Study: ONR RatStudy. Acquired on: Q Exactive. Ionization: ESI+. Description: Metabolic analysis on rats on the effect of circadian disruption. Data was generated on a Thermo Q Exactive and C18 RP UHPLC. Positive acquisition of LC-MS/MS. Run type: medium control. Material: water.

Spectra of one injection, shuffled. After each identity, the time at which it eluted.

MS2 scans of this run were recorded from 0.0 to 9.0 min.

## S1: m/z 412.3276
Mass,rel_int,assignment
89.0598,100,C4H9O2+
133.0860,64,C6H13O3+
283.1747,34,C12H27O7+ (loss of C8H19N)
71.0859,24,C5H11+
177.1127,16,C8H17O4+
57.0705,14,C4H9+
395.3012,12,C20H43O7+ (loss of NH3)
80.9480,4,
269.8149,4,
250.7976,4,
Call: Ion C20H46NO7+, likely [M+NH4]+ of C20H42O7; structure open. Class: Organooxygen compounds. tR 4.8 min.
Candidates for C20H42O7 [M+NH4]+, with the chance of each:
CCCCCCCCOCCOCCOCCOCCOCCOCCO (0.47)
CCCCC(CC)COCCOCCOCCOCCOCCOCCO (0.04)
other (0.49)

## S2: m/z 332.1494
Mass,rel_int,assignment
149.0598,100,C9H9O2+ (loss of C9H13NO3)
91.0541,17,C7H7+
150.0633,10,
240.2680,10,
58.0657,6,
105.0336,6,C7H5O+
128.9535,3,
98.9844,3,
Call: Ion C18H22NO5+, likely [M+NH4]+ of C18H18O5; structure open. tR 5.0 min.
Candidates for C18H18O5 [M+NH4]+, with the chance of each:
Diethylene glycol dibenzoate, O=C(OCCOCCOC(=O)c1ccccc1)c1ccccc1 (0.32)
2-phenyl-2-[(2-phenyl-1,3-dioxolan-2-yl)oxy]-1,3-dioxolane, c1ccc(C2(OC3(c4ccccc4)OCCO3)OCCO2)cc1 (0.04)
other (0.64)

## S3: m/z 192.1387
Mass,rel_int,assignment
119.0493,100,C8H7O+ (loss of C4H11N)
192.1385,89,precursor
120.0528,10,
100.0758,6,C5H10NO+ (loss of C7H8)
128.0195,6,
59.0497,4,C3H7O+ (loss of C9H11N)
167.9773,3,
72.0448,3,
Call: The ion is C12H18NO+. Class: Benzene and substituted derivatives. tR 3.9 min.

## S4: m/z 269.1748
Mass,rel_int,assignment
195.1381,100,C12H19O2+ (loss of C3H6O2)
57.0704,42,C4H9+
71.0859,26,C5H11+ (loss of C10H14O4)
109.1013,21,C8H13+ (loss of C7H12O4)
149.1328,12,C11H17+ (loss of C4H8O4)
85.1013,11,C6H13+ (loss of C9H12O4)
80.9481,11,
196.1420,11,
69.0701,10,C5H9+
95.0858,10,C7H11+ (loss of C8H14O4)
Call: The ion is C15H25O4+. tR 4.9 min.

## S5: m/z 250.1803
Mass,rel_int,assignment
250.1803,100,precursor
91.0544,85,C7H7+ (loss of C8H17NO2)
161.0963,61,C11H13O+ (loss of C4H11NO)
158.1181,32,C8H16NO2+ (loss of C7H8)
232.9278,20,
59.0497,17,C3H7O+ (loss of C12H17NO)
162.1003,16,
152.0465,16,
84.9598,15,
150.0673,9,C9H10O2+•
Call: The ion is C15H24NO2+. tR 1.9 min.

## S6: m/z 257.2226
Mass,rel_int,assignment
240.1960,100,C14H26NO2+ (loss of NH3)
232.9288,26,
241.2001,20,
194.1908,20,C13H24N+ (loss of CH5NO2)
84.9599,14,
257.2233,10,precursor
158.9279,10,
176.9380,9,
250.9392,9,
204.9338,9,
Call: The ion is C14H29N2O2+. tR 3.5 min.
Candidates, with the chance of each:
tetradecanediamide, NC(=O)CCCCCCCCCCCCC(N)=O as [M+H]+ (0.23)
13-cyanotridecanoic acid, N#CCCCCCCCCCCCCC(=O)O as [M+NH4]+ (0.05)
other (0.72)

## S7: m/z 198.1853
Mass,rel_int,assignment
198.1853,100,precursor
69.0702,75,C5H9+ (loss of C7H15NO)
111.1169,44,C8H15+ (loss of C4H9NO)
74.0967,38,C4H12N+ (loss of C8H12O)
115.9641,29,
158.1544,16,C9H20NO+ (loss of C3H4)
83.0858,15,C6H11+ (loss of C6H13NO)
100.0760,14,C5H10NO+ (loss of C7H14)
133.9750,13,
55.0549,12,C4H7+ (loss of C8H17NO)
Call: The ion is C12H24NO+. tR 4.8 min.

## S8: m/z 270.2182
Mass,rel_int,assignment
210.1855,100,C13H24NO+ (loss of CH4N2O)
227.2121,20,C13H27N2O+ (loss of HNCO)
211.1888,13,
95.0858,4,
228.2152,3,
253.1921,3,
109.1011,2,
81.0703,2,
Call: Ion C14H28N3O2+, likely [M+H]+ of C14H27N3O2; structure open. tR 3.1 min.

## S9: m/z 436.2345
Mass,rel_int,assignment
117.0548,100,C5H9O3+
209.1175,95,C12H17O3+
135.0805,51,C9H11O+
251.1275,25,C14H19O4+ (loss of C9H15NO3)
173.0966,21,C12H13O+
210.1204,17,
90.9768,11,
57.0341,5,C3H5O+
191.1067,5,C12H15O2+
220.9350,4,
Call: Ion C23H34NO7+, likely [M+NH4]+ of C23H30O7; structure open. Class: Benzene and substituted derivatives. tR 3.9 min.
Candidates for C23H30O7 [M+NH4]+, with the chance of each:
CC(=O)OCC(O)COc1ccc(C(C)(C)c2ccc(OCC(O)CO)cc2)cc1 (in silico) (0.20)
CC(=O)OC(CO)COc1ccc(C(C)(C)c2ccc(OCC(O)CO)cc2)cc1 (in silico) (0.04)
other (0.76)

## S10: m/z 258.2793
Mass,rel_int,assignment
240.2690,100,C16H34N+ (loss of H2O)
258.2786,55,precursor
83.0858,39,C6H11+ (loss of C10H25NO)
69.0702,37,C5H9+ (loss of C11H27NO)
97.1015,36,C7H13+ (loss of C9H23NO)
57.0703,19,C4H9+
241.2722,15,
55.0548,8,C4H7+
111.1166,8,C8H15+ (loss of C8H21NO)
58.0656,6,
Call: Level 3: related to the [M+H]+ ion of 1-desoxymethylsphinganine (m17:0), CCCCCCCCCCCCCCCC(O)CN, with -CH2 (-14.0157 Da). So [M+H]+ of C16H35NO. Probably one CH2 fewer (demethylated form or lower homolog); the site is not known. tR 4.8 min.

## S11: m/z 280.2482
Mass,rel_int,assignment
151.0967,100,C6H15O4+ (loss of C8H19N)
89.0599,90,
149.0236,34,
71.0859,26,C5H11+
57.0704,25,C4H9+
133.0863,15,
152.0999,10,
80.9481,7,
263.2221,6,C14H31O4+ (loss of NH3)
107.0702,6,C4H11O3+ (loss of C10H23NO)
Call: Ion C14H34NO4+, likely [M+NH4]+ of C14H30O4; structure open. Class: Organooxygen compounds. tR 4.7 min.
Candidates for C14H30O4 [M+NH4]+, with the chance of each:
2-[2-(2-octoxyethoxy)ethoxy]ethanol, CCCCCCCCOCCOCCOCCO (0.27)
2-[2-(2-octan-2-yloxyethoxy)ethoxy]ethanol, CCCCCCC(C)OCCOCCOCCO (0.07)
2-[2-(2-octan-3-yloxyethoxy)ethoxy]ethanol, CCCCCC(CC)OCCOCCOCCO (0.05)
other (0.61)

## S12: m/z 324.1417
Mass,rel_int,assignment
155.0316,100,C5H8NaO4+ (loss of C9H15NO2)
277.1408,67,
123.1169,55,C9H15+
324.1417,36,precursor
81.0701,16,C6H9+
278.1443,12,
115.0390,12,C5H7O3+
124.1202,6,
156.0348,6,
279.1202,4,
Call: Ion C14H23NNaO6+, likely [M+Na]+ of C14H23NO6; structure open. Class: Fatty Acyls. tR 4.9 min.
